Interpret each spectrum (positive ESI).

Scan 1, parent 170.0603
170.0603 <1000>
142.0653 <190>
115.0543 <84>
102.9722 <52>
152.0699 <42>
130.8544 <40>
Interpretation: Ion formula C11H8NO+; adduct and structure open. May be an in-source fragment. Estimated probability 1.00. Elutes at 55 s.
Fragment ions: 115.0543: C9H7+ (loss of C2HNO); 142.0653: C10H8N+ (loss of CO); 170.0603: precursor

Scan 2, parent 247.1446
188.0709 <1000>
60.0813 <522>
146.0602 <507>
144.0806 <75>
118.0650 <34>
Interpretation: Level 2: Hypaphorine | C14H18N2O2 | [M+H]+ | C[N+](C)(C)C(Cc1c[nH]c2ccccc12)C(=O)[O-]. (Organic acids and derivatives / Carboxylic acids and derivatives). Elutes at 73 s.
Fragment ions: 60.0813: C3H10N+ protonated trimethylamine; 118.0650: C8H8N+; 144.0806: C10H10N+; 146.0602: C9H8NO+; 188.0709: C11H10NO2+ (loss of C3H9N)

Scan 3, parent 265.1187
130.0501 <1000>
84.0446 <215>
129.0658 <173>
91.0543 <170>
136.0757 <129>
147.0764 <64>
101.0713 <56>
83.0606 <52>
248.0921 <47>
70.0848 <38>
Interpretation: [M+H]+, C13H16N2O4, NC(=O)CCC(NC(=O)Cc1ccccc1)C(=O)O, Phenylacetylglutamine [level 2]. Belongs to Organic acids and derivatives > Carboxylic acids and derivatives. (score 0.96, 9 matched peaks). Elutes at 100 s.
Fragment ions: 83.0606: C4H7N2+; 84.0446: C4H6NO+; 91.0543: C7H7+ benzyl/tropylium; 101.0713: C4H9N2O+; 129.0658: C5H9N2O2+; 130.0501: C5H8NO3+; 136.0757: C8H10NO+; 147.0764: C5H11N2O3+; 248.0921: C13H14NO4+ (loss of NH3)

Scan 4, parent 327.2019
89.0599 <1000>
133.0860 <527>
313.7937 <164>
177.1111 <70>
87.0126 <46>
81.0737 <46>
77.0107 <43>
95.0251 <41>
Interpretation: C14H30O8, seen as [M+H]+; assigned to heptaethylene glycol, OCCOCCOCCOCCOCCOCCOCCO. Likely class: Organooxygen compounds. Estimated probability 0.95. Elutes at 122 s.
Chance of each structure for C14H30O8 [M+H]+: heptaethylene glycol, OCCOCCOCCOCCOCCOCCOCCO: 0.95; something else: 0.05
Fragment ions: 89.0599: C4H9O2+; 133.0860: C6H13O3+

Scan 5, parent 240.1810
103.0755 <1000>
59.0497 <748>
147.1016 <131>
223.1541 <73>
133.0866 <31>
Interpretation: C10H22O5, seen as [M+NH4]+; assigned to Tetraglyme, COCCOCCOCCOCCOC. Likely class: Organooxygen compounds. Estimated probability 0.99. Elutes at 128 s.
Chance of each structure for C10H22O5 [M+NH4]+: Tetraglyme, COCCOCCOCCOCCOC: 0.99; something else: 0.01
Fragment ions: 59.0497: C3H7O+; 103.0755: C5H11O2+; 147.1016: C7H15O3+ (loss of C3H11NO2); 223.1541: C10H23O5+ (loss of NH3)

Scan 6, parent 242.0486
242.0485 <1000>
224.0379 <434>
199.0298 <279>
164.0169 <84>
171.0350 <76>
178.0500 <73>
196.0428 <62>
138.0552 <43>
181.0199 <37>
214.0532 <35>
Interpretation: Likely formula C10H11NO4S ([M+H]+, ion C10H12NO4S+). Estimated probability 0.75. Elutes at 134 s.
Fragment ions: 138.0552: C7H8NO2+; 164.0169: C8H6NOS+ (loss of C2H6O3); 171.0350: C7H9NO2S+•; 178.0500: C9H8NO3+ (loss of CH4OS); 196.0428: C9H10NO2S+ (loss of CH2O2); 199.0298: C8H9NO3S+•; 214.0532: C9H12NO3S+ (loss of CO); 224.0379: C10H10NO3S+ (loss of H2O); 242.0485: precursor

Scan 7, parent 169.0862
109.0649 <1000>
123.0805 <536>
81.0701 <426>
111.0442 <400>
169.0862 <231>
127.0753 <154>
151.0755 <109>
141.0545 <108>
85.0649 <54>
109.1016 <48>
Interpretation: Likely formula C9H12O3 ([M+H]+, ion C9H13O3+). Estimated probability 0.79. Elutes at 136 s.
Chance of each structure for C9H12O3 [M+H]+: 3-methyl-2-(3-oxobutyl)-2H-furan-5-one, CC(=O)CCC1OC(=O)C=C1C: 0.24; CC(=O)CCC1=C(C)COC1=O (in silico): 0.08; 3,5-dimethyl-5-(2-oxopropyl)furan-2-one, CC(=O)CC1(C)C=C(C)C(=O)O1: 0.05; 2-(3-oxobutyl)cyclopentane-1,3-dione, CC(=O)CCC1C(=O)CCC1=O: 0.03; something else: 0.60
Fragment ions: 81.0701: C6H9+ (loss of C3H4O3); 85.0649: C5H9O+ (loss of C4H4O2); 109.0649: C7H9O+ (loss of C2H4O2); 111.0442: C6H7O2+ (loss of C3H6O); 123.0805: C8H11O+ (loss of CH2O2); 127.0753: C7H11O2+ (loss of C2H2O); 141.0545: C7H9O3+ (loss of C2H4); 151.0755: C9H11O2+ (loss of H2O); 169.0862: precursor

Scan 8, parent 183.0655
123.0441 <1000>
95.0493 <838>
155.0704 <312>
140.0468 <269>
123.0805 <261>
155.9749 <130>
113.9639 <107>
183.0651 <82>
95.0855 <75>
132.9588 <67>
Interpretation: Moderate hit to Syringaldehyde, c1c(C=O)cc(OC)c(O)c1OC; C9H10O4 as [M+H]+. The formula is firmer than the structure. Belongs to Phenols. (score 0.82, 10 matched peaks). Elutes at 143 s.
Fragment ions: 95.0493: C6H7O+ (loss of C3H4O3); 123.0441: C7H7O2+ (loss of C2H4O2); 140.0468: C7H8O3+•; 155.0704: C8H11O3+ (loss of CO); 183.0651: precursor

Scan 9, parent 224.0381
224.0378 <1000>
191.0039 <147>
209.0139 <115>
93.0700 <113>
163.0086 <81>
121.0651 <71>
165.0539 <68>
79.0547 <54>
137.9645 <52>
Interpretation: Likely formula C10H9NO3S ([M+H]+, ion C10H10NO3S+). Estimated probability 0.89. Elutes at 144 s.
Chance of each structure for C10H9NO3S [M+H]+: COc1ccc2c(c1OC)C(=O)NC2=S (in silico): 0.15; something else: 0.85
Fragment ions: 79.0547: C6H7+; 93.0700: C7H9+; 121.0651: C8H9O+; 163.0086: C8H5NOS+•; 165.0539: C9H9O3+ (loss of CHNS); 191.0039: C9H5NO2S+•; 209.0139: C9H7NO3S+•; 224.0378: precursor

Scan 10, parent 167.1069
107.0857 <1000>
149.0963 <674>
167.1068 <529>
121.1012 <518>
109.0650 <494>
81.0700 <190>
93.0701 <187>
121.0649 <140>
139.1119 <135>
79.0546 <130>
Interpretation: Ion formula C10H15O2+; adduct and structure open. Estimated probability 1.00. Elutes at 147 s.
Fragment ions: 79.0546: C6H7+ (loss of C4H8O2); 81.0700: C6H9+ (loss of C4H6O2); 93.0701: C7H9+ (loss of C3H6O2); 107.0857: C8H11+ (loss of C2H4O2); 109.0650: C7H9O+ (loss of C3H6O); 121.0649: C8H9O+ (loss of C2H6O); 121.1012: C9H13+ (loss of CH2O2); 139.1119: C9H15O+ (loss of CO); 149.0963: C10H13O+ (loss of H2O); 167.1068: precursor

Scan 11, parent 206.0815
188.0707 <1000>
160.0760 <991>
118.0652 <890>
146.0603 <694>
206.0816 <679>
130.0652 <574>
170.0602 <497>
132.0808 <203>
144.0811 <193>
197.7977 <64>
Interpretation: C11H11NO3, seen as [M+H]+. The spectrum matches Indolelactic acid, O=C(O)C(O)Cc1c[nH]c2ccccc12 (MSI level 2). Class: Indoles and derivatives. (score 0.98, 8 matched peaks). Elutes at 149 s.
Fragment ions: 118.0652: C8H8N+ (loss of C3H4O3); 130.0652: C9H8N+ indolylmethyl (quinolinium); 132.0808: C9H10N+ (loss of C2H2O3); 144.0811: C10H10N+ (loss of CH2O3); 146.0603: C9H8NO+ (loss of C2H4O2); 160.0760: C10H10NO+ (loss of CH2O2); 170.0602: C11H8NO+ (loss of 2 H2O); 188.0707: C11H10NO2+ (loss of H2O); 206.0816: precursor

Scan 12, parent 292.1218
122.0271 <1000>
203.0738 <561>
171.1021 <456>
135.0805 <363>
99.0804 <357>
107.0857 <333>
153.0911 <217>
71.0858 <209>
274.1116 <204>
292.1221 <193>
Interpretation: Likely formula C12H21NO5S ([M+H]+, ion C12H22NO5S+). Likely class: Carboxylic acids and derivatives. Estimated probability 0.96. Elutes at 152 s.
Fragment ions: 71.0858: C5H11+; 99.0804: C6H11O+; 107.0857: C8H11+; 122.0271: C3H8NO2S+; 135.0805: C9H11O+; 153.0911: C9H13O2+; 171.1021: C9H15O3+; 203.0738: C9H15O3S+ (loss of C3H7NO2); 274.1116: C12H20NO4S+ (loss of H2O); 292.1221: precursor

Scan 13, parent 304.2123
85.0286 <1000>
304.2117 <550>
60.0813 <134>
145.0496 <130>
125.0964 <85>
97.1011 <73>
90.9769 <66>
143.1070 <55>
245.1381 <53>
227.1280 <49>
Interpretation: Level 3: CAR 8:0;O | C15H29NO5 | [M+H]+. Elutes at 152 s.
Fragment ions: 60.0813: C3H10N+; 85.0286: C4H5O2+; 97.1011: C7H13+; 125.0964: C8H13O+; 143.1070: C8H15O2+; 145.0496: C6H9O4+; 227.1280: C12H19O4+ (loss of C3H11NO); 245.1381: C12H21O5+ (loss of C3H9N); 304.2117: precursor

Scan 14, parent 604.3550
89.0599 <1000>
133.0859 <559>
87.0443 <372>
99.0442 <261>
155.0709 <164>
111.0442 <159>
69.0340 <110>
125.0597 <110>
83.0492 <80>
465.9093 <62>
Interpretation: Likely formula C26H50O14 ([M+NH4]+, ion C26H54NO14+). Estimated probability 0.92. Elutes at 153 s.
Chance of each structure for C26H50O14 [M+NH4]+: OCCOCCOCCOCCOCCOC1COC2C(OCCOCCOCCOCCOCCO)COC12 (in silico): 0.11; OCCOCCOCCOCCOCCOCCOC1COC2C(OCCOCCOCCOCCO)COC12 (in silico): 0.04; something else: 0.85
Fragment ions: 69.0340: C4H5O+; 83.0492: C5H7O+; 87.0443: C4H7O2+; 89.0599: C4H9O2+; 99.0442: C5H7O2+; 111.0442: C6H7O2+; 125.0597: C7H9O2+; 133.0859: C6H13O3+; 155.0709: C8H11O3+

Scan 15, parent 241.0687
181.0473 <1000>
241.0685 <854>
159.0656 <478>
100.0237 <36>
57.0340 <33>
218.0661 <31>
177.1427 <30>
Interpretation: C9H14O6, seen as [M+Na]+; assigned to triacetin, CC(=O)OCC(COC(C)=O)OC(C)=O. Likely class: Glycerolipids. Estimated probability 0.93. Elutes at 157 s.
Chance of each structure for C9H14O6 [M+Na]+: triacetin, CC(=O)OCC(COC(C)=O)OC(C)=O: 0.93; something else: 0.07
Fragment ions: 159.0656: C7H11O4+ (loss of C2H3NaO2); 181.0473: C7H10NaO4+ (loss of C2H4O2); 241.0685: precursor

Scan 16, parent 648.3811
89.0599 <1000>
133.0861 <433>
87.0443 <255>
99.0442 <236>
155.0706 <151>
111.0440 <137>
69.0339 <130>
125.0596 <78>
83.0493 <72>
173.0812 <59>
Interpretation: Likely formula C28H54O15 ([M+NH4]+, ion C28H58NO15+). Estimated probability 0.94. Elutes at 158 s.
Chance of each structure for C28H54O15 [M+NH4]+: OCCOCCOCCOCCOCCOCCOC1COC2C(OCCOCCOCCOCCOCCO)COC12 (in silico): 0.14; something else: 0.86
Fragment ions: 69.0339: C4H5O+; 83.0493: C5H7O+; 87.0443: C4H7O2+; 89.0599: C4H9O2+; 99.0442: C5H7O2+; 111.0440: C6H7O2+; 125.0596: C7H9O2+; 133.0861: C6H13O3+; 155.0706: C8H11O3+; 173.0812: C8H13O4+

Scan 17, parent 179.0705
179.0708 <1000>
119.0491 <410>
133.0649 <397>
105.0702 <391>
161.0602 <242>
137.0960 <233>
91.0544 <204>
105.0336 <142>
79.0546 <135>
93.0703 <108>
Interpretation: Ion formula C10H11O3+; adduct and structure open. Estimated probability 1.00. Elutes at 159 s.
Fragment ions: 79.0546: C6H7+; 91.0544: C7H7+ (loss of C3H4O3); 93.0703: C7H9+ (loss of C3H2O3); 105.0336: C7H5O+ (loss of C3H6O2); 105.0702: C8H9+ (loss of C2H2O3); 119.0491: C8H7O+ (loss of C2H4O2); 133.0649: C9H9O+ (loss of CH2O2); 161.0602: C10H9O2+ (loss of H2O); 179.0708: precursor

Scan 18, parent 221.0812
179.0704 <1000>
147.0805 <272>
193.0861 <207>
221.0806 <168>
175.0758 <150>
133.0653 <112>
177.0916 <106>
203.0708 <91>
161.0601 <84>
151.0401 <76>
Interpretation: Ion formula C12H13O4+; adduct and structure open. Estimated probability 1.00. Elutes at 159 s.
Fragment ions: 133.0653: C9H9O+ (loss of C3H4O3); 147.0805: C10H11O+ (loss of C2H2O3); 151.0401: C8H7O3+ (loss of C4H6O); 161.0601: C10H9O2+ (loss of C2H4O2); 175.0758: C11H11O2+ (loss of CH2O2); 177.0916: C11H13O2+ (loss of CO2); 179.0704: C10H11O3+ (loss of C2H2O); 193.0861: C11H13O3+ (loss of CO); 203.0708: C12H11O3+ (loss of H2O); 221.0806: precursor

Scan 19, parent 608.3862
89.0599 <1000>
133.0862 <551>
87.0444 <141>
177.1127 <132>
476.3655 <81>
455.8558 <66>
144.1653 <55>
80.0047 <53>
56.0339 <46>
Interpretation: C26H54O14, seen as [M+NH4]+; assigned to HO-PEG13-OH, OCCOCCOCCOCCOCCOCCOCCOCCOCCOCCOCCOCCOCCO. Likely class: Organooxygen compounds. Estimated probability 0.96. Elutes at 160 s.
Chance of each structure for C26H54O14 [M+NH4]+: HO-PEG13-OH, OCCOCCOCCOCCOCCOCCOCCOCCOCCOCCOCCOCCOCCO: 0.96; something else: 0.04
Fragment ions: 87.0444: C4H7O2+; 89.0599: C4H9O2+; 133.0862: C6H13O3+; 177.1127: C8H17O4+

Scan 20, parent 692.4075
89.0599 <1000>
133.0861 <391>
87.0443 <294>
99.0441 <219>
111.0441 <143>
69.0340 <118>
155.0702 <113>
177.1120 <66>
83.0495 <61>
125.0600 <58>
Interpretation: Likely formula C30H58O16 ([M+NH4]+, ion C30H62NO16+). Estimated probability 0.95. Elutes at 161 s.
Fragment ions: 69.0340: C4H5O+; 83.0495: C5H7O+; 87.0443: C4H7O2+; 89.0599: C4H9O2+; 99.0441: C5H7O2+; 111.0441: C6H7O2+; 125.0600: C7H9O2+; 133.0861: C6H13O3+; 155.0702: C8H11O3+; 177.1120: C8H17O4+

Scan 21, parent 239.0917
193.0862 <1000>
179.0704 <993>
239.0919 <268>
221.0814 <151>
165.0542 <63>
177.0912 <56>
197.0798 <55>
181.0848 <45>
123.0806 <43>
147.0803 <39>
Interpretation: Likely formula C12H14O5 ([M+H]+, ion C12H15O5+). Estimated probability 0.95. Elutes at 162 s.
Chance of each structure for C12H14O5 [M+H]+: 3-carboxy-4-methyl-5-propylene-2-furanpropanoic acid, CC=Cc1oc(CCC(=O)O)c(C(=O)O)c1C: 0.19; 3,4-dimethyl-5-carboxyethyl-2-furanacrylic acid, Cc1c(C=CC(=O)O)oc(CCC(=O)O)c1C: 0.14; CC1=CC(=O)C(CC(=O)O)(CC(=O)O)C(C)=C1: 0.04; CC1=CC=C(C)C(CC(=O)O)(CC(=O)O)C1=O: 0.03; something else: 0.60
Fragment ions: 123.0806: C8H11O+; 165.0542: C9H9O3+ (loss of C3H6O2); 177.0912: C11H13O2+ (loss of CH2O3); 179.0704: C10H11O3+ (loss of C2H4O2); 193.0862: C11H13O3+ (loss of CH2O2); 221.0814: C12H13O4+ (loss of H2O); 239.0919: precursor

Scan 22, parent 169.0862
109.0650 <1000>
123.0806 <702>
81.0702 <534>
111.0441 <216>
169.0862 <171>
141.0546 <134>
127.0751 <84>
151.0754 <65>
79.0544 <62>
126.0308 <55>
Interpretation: Likely formula C9H12O3 ([M+H]+, ion C9H13O3+). Estimated probability 0.79. Elutes at 163 s.
Chance of each structure for C9H12O3 [M+H]+: 3-methyl-2-(3-oxobutyl)-2H-furan-5-one, CC(=O)CCC1OC(=O)C=C1C: 0.24; CC(=O)CCC1=C(C)COC1=O (in silico): 0.08; 3,5-dimethyl-5-(2-oxopropyl)furan-2-one, CC(=O)CC1(C)C=C(C)C(=O)O1: 0.05; 2-(3-oxobutyl)cyclopentane-1,3-dione, CC(=O)CCC1C(=O)CCC1=O: 0.03; something else: 0.60
Fragment ions: 79.0544: C6H7+ (loss of C3H6O3); 81.0702: C6H9+ (loss of C3H4O3); 109.0650: C7H9O+ (loss of C2H4O2); 111.0441: C6H7O2+ (loss of C3H6O); 123.0806: C8H11O+ (loss of CH2O2); 127.0751: C7H11O2+ (loss of C2H2O); 141.0546: C7H9O3+ (loss of C2H4); 151.0754: C9H11O2+ (loss of H2O); 169.0862: precursor

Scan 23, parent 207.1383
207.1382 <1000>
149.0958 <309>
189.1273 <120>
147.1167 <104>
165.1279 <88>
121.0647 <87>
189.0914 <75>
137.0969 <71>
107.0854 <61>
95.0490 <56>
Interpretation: Ion formula C13H19O2+; adduct and structure open. Estimated probability 0.99. Elutes at 167 s.
Fragment ions: 95.0490: C6H7O+; 107.0854: C8H11+; 121.0647: C8H9O+ (loss of C5H10O); 137.0969: C9H13O+ (loss of C4H6O); 147.1167: C11H15+ (loss of C2H4O2); 149.0958: C10H13O+ (loss of C3H6O); 165.1279: C11H17O+ (loss of C2H2O); 189.1273: C13H17O+ (loss of H2O); 207.1382: precursor

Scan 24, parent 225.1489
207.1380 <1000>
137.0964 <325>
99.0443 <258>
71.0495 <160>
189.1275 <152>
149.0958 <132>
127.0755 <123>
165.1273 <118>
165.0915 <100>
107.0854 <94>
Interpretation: Likely formula C13H20O3 ([M+H]+, ion C13H21O3+). Estimated probability 0.93. Elutes at 167 s.
Fragment ions: 71.0495: C4H7O+; 99.0443: C5H7O2+; 107.0854: C8H11+; 127.0755: C7H11O2+ (loss of C6H10O); 137.0964: C9H13O+ (loss of C4H8O2); 149.0958: C10H13O+ (loss of C3H8O2); 165.0915: C10H13O2+ (loss of C3H8O); 165.1273: C11H17O+ (loss of C2H4O2); 189.1275: C13H17O+ (loss of 2 H2O); 207.1380: C13H19O2+ (loss of H2O)

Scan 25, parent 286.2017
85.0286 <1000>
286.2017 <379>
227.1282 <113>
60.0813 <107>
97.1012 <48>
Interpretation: Ion formula C15H28NO4+; adduct and structure open. Likely class: Fatty Acyls. Estimated probability 1.00. Elutes at 175 s.
Fragment ions: 60.0813: C3H10N+; 85.0286: C4H5O2+; 97.1012: C7H13+; 227.1282: C12H19O4+ (loss of C3H9N); 286.2017: precursor

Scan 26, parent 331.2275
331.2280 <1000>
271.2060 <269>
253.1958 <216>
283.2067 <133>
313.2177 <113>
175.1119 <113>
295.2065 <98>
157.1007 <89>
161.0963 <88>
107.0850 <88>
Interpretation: Ion formula C21H31O3+; adduct and structure open. Likely class: Steroids and steroid derivatives. Estimated probability 1.00. Elutes at 183 s.
Chance of each structure for C21H30O3 [M+H]+: 16,17-Epoxypregnenolone, CC(=O)C12OC1CC1C3CC=C4CC(O)CCC4(C)C3CCC12C: 0.18; hydroxyprogesterone, CC(=O)C1(O)CCC2C3CCC4=CC(=O)CCC4(C)C3CCC21C: 0.13; 19-Hydroxyprogesterone, CC(=O)C1CCC2C3CCC4=CC(=O)CCC4(CO)C3CCC12C: 0.07; CC12CCC(=O)C=C1C=CC1C2CCC2(C)C(C(O)CO)CCC12: 0.05; CC(=O)C12CCC3C4CC(=C5CC(O)CCC5(C)C4CCC31C)O2: 0.04; something else: 0.53
Fragment ions: 107.0850: C8H11+; 157.1007: C12H13+; 161.0963: C11H13O+; 175.1119: C12H15O+; 253.1958: C19H25+ (loss of C2H6O3); 271.2060: C19H27O+ (loss of C2H4O2); 283.2067: C20H27O+ (loss of CH4O2); 295.2065: C21H27O+ (loss of 2 H2O); 313.2177: C21H29O2+ (loss of H2O); 331.2280: precursor

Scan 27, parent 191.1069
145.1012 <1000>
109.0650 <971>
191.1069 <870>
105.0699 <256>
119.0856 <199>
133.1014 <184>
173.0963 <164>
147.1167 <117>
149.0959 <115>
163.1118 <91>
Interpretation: Ion formula C12H15O2+; adduct and structure open. Estimated probability 1.00. Elutes at 183 s.
Fragment ions: 105.0699: C8H9+ (loss of C4H6O2); 109.0650: C7H9O+ (loss of C5H6O); 119.0856: C9H11+ (loss of C3H4O2); 133.1014: C10H13+ (loss of C2H2O2); 145.1012: C11H13+ (loss of CH2O2); 147.1167: C11H15+ (loss of CO2); 149.0959: C10H13O+ (loss of C2H2O); 163.1118: C11H15O+ (loss of CO); 173.0963: C12H13O+ (loss of H2O); 191.1069: precursor

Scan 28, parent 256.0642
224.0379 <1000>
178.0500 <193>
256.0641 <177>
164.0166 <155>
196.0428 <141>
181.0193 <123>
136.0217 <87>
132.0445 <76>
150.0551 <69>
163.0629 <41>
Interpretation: Likely formula C11H13NO4S ([M+H]+, ion C11H14NO4S+). Estimated probability 0.95. Elutes at 185 s.
Fragment ions: 132.0445: C8H6NO+; 136.0217: C7H6NS+; 150.0551: C8H8NO2+; 164.0166: C8H6NOS+ (loss of C3H8O3); 178.0500: C9H8NO3+ (loss of C2H6OS); 181.0193: C8H7NO2S+•; 196.0428: C9H10NO2S+ (loss of C2H4O2); 224.0379: C10H10NO3S+ (loss of CH4O); 256.0641: precursor

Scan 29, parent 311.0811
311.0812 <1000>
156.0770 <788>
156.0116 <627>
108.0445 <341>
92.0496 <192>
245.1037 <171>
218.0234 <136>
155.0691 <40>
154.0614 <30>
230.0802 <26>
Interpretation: [M+H]+, C12H14N4O4S, COc1cc(NS(=O)(=O)c2ccc(N)cc2)nc(OC)n1, Sulfadimethoxine [level 2] The isomer Sulfadoxine (COc1ncnc(NS(=O)(=O)c2ccc(N)cc2)c1OC) fits about as well. Belongs to Benzene and substituted derivatives. Elutes at 187 s.
Fragment ions: 92.0496: C6H6N+; 108.0445: C6H6NO+; 154.0614: C6H8N3O2+; 156.0116: C6H6NO2S+; 156.0770: C6H10N3O2+; 218.0234: C6H8N3O4S+ (loss of C6H7N); 245.1037: C12H13N4O2+ (loss of H2O2S); 311.0812: precursor

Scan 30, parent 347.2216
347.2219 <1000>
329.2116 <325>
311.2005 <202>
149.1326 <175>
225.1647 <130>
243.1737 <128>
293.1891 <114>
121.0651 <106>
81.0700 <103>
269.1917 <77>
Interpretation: Ion formula C21H31O4+; adduct and structure open. Estimated probability 1.00. Elutes at 189 s.
Chance of each structure: Tetrahydrocortisone, CC12CCC(O)CC1CCC1C2C(=O)CC2(C)C1CCC2(O)C(=O)CO as [M+H-H2O]+: 0.30; CC12CCCC=C1CCC1C2C(=O)CC2(C)C1CCC2(O)C(=O)CO as [M+H]+: 0.25; 2beta,21-Dihydroxypregn-4-ene-3,20-dione, CC12CC(O)C(=O)C=C1CCC1C2CCC2(C)C(C(=O)CO)CCC12 as [M+H]+: 0.06; CC12CCCC1C1CCC3=CC(=O)C(C(=O)CO)CC3(CO)C1CC2 as [M+H]+: 0.05; something else: 0.34
Fragment ions: 81.0700: C6H9+; 121.0651: C8H9O+; 149.1326: C11H17+; 225.1647: C17H21+; 243.1737: C17H23O+; 311.2005: C21H27O2+ (loss of 2 H2O); 329.2116: C21H29O3+ (loss of H2O); 347.2219: precursor

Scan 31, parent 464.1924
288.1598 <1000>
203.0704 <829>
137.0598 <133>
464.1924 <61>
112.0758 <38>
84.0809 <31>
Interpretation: Ion formula C23H30NO9+; adduct and structure open. Likely class: Organooxygen compounds. Estimated probability 1.00. Elutes at 191 s.
Fragment ions: 137.0598: C8H9O2+; 203.0704: C12H11O3+; 288.1598: C17H22NO3+; 464.1924: precursor

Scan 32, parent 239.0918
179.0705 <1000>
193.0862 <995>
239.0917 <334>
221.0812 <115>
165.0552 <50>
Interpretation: Likely formula C12H14O5 ([M+H]+, ion C12H15O5+). Estimated probability 0.80. Elutes at 195 s.
Chance of each structure for C12H14O5 [M+H]+: 3-carboxy-4-methyl-5-propylene-2-furanpropanoic acid, CC=Cc1oc(CCC(=O)O)c(C(=O)O)c1C: 0.26; 3,4-dimethyl-5-carboxyethyl-2-furanacrylic acid, Cc1c(C=CC(=O)O)oc(CCC(=O)O)c1C: 0.05; something else: 0.69
Fragment ions: 165.0552: C9H9O3+ (loss of C3H6O2); 179.0705: C10H11O3+ (loss of C2H4O2); 193.0862: C11H13O3+ (loss of CH2O2); 221.0812: C12H13O4+ (loss of H2O); 239.0917: precursor

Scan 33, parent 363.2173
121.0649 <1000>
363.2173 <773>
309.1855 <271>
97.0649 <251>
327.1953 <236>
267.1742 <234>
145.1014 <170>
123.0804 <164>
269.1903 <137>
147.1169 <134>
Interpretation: [M+H]+, C21H30O5, CC12CCC(=O)C=C1CCC1C2C(O)CC2(C)C1CCC2(O)C(=O)CO, Hydrocortisone [level 2]. Class: Steroids and steroid derivatives. Elutes at 197 s.
Fragment ions: 97.0649: C6H9O+; 121.0649: C8H9O+; 123.0804: C8H11O+; 145.1014: C11H13+; 147.1169: C11H15+; 267.1742: C19H23O+ (loss of C2H8O4); 269.1903: C19H25O+ (loss of C2H6O4); 309.1855: C21H25O2+ (loss of 3 H2O); 327.1953: C21H27O3+ (loss of 2 H2O); 363.2173: precursor

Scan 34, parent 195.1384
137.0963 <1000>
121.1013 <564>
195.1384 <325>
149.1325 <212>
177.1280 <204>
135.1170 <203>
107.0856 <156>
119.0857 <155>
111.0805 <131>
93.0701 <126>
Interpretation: Ion formula C12H19O2+; adduct and structure open. Estimated probability 1.00. Elutes at 199 s.
Chance of each structure for C12H18O2 [M+H]+: 3,4,4-trimethyl-5-(2-oxopropyl)cyclohex-2-en-1-one, CC(=O)CC1CC(=O)C=C(C)C1(C)C: 0.11; 7,7-dimethyl-1-(2-oxopropyl)bicyclo[2.2.1]heptan-2-one, CC(=O)CC12CCC(CC1=O)C2(C)C: 0.07; something else: 0.82
Fragment ions: 93.0701: C7H9+; 107.0856: C8H11+ (loss of C4H8O2); 111.0805: C7H11O+ (loss of C5H8O); 119.0857: C9H11+ (loss of C3H8O2); 121.1013: C9H13+ (loss of C3H6O2); 135.1170: C10H15+ (loss of C2H4O2); 137.0963: C9H13O+ (loss of C3H6O); 149.1325: C11H17+ (loss of CH2O2); 177.1280: C12H17O+ (loss of H2O); 195.1384: precursor

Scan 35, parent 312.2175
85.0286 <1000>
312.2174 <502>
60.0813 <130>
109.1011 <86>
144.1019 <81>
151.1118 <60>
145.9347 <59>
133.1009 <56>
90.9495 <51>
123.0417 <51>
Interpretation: Ion formula C17H30NO4+; adduct and structure open. Likely class: Fatty Acyls. Estimated probability 1.00. Elutes at 202 s.
Fragment ions: 60.0813: C3H10N+; 85.0286: C4H5O2+; 109.1011: C8H13+; 133.1009: C10H13+; 144.1019: C7H14NO2+; 151.1118: C10H15O+; 312.2174: precursor

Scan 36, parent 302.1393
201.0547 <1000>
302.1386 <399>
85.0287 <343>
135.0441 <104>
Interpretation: Ion formula C17H20NO4+; adduct and structure open. Estimated probability 0.99. Elutes at 204 s.
Fragment ions: 85.0287: C4H5O2+; 135.0441: C8H7O2+; 201.0547: C12H9O3+; 302.1386: precursor

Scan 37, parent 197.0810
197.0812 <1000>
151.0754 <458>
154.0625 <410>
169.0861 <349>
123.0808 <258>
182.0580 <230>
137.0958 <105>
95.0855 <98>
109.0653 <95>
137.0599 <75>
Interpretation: Likely formula C10H12O4 ([M+H]+, ion C10H13O4+). Estimated probability 0.97. Elutes at 205 s.
Chance of each structure for C10H12O4 [M+H]+: 2,6-dimethoxy-3,5-dimethylcyclohexa-2,5-diene-1,4-dione, COC1=C(C)C(=O)C(C)=C(OC)C1=O: 0.07; Aurantiogliocladin, COC1=C(OC)C(=O)C(C)=C(C)C1=O: 0.05; 4,5-dimethoxy-3,6-dimethylcyclohexa-3,5-diene-1,2-dione, COC1=C(C)C(=O)C(=O)C(C)=C1OC: 0.04; something else: 0.84
Fragment ions: 95.0855: C7H11+; 109.0653: C7H9O+ (loss of C3H4O3); 123.0808: C8H11O+ (loss of C2H2O3); 137.0599: C8H9O2+ (loss of C2H4O2); 151.0754: C9H11O2+ (loss of CH2O2); 154.0625: C8H10O3+•; 169.0861: C9H13O3+ (loss of CO); 182.0580: C9H10O4+•; 197.0812: precursor

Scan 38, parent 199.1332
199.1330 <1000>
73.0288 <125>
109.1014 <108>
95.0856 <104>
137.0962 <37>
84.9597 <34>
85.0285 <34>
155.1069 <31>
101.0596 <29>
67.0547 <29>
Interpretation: Ion formula C11H19O3+; adduct and structure open. Estimated probability 0.99. Elutes at 207 s.
Fragment ions: 67.0547: C5H7+; 73.0288: C3H5O2+; 85.0285: C4H5O2+; 95.0856: C7H11+; 101.0596: C5H9O2+ (loss of C6H10O); 109.1014: C8H13+ (loss of C3H6O3); 137.0962: C9H13O+ (loss of C2H6O2); 155.1069: C9H15O2+ (loss of C2H4O); 199.1330: precursor

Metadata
Sample origin: Homo sapiens
Acquired on: Q Exactive
Clinical group: osteoarthritis
Material: plasma
Title: 05122022 Osteoarthritis plasma
